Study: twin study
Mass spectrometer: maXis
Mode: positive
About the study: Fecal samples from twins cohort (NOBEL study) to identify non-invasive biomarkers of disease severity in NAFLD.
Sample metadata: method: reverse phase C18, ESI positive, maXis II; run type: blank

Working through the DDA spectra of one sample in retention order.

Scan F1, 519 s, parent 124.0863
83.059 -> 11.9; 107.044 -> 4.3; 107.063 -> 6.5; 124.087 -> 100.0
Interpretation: Composition C6H10N3+; not identified further.

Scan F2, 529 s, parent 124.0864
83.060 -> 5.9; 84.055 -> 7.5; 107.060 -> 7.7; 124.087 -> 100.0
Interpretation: Composition C6H10N3+; not identified further.

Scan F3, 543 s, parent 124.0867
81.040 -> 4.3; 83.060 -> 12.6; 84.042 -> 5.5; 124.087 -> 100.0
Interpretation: Composition C6H10N3+; not identified further.

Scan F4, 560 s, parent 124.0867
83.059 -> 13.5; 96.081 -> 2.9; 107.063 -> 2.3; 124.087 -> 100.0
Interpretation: Composition C6H10N3+; not identified further.

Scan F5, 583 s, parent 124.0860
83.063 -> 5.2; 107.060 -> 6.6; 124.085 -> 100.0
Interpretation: Composition C6H10N3+; not identified further. Likely class: Diazines.

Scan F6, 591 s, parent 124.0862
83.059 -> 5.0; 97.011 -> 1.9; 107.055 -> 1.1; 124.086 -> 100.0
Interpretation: Composition C6H10N3+; not identified further.

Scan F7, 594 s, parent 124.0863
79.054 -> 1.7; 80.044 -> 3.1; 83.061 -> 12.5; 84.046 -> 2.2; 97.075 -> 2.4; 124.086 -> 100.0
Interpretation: Composition C6H10N3+; not identified further.

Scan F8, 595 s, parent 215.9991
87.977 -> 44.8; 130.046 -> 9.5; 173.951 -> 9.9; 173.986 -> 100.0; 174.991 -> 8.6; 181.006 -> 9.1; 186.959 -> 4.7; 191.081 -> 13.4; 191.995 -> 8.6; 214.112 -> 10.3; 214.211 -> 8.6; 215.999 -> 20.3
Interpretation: Unknown.

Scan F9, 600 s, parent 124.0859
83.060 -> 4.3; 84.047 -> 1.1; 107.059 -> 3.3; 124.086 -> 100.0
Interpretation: Composition C6H10N3+; not identified further. Likely class: Diazines.
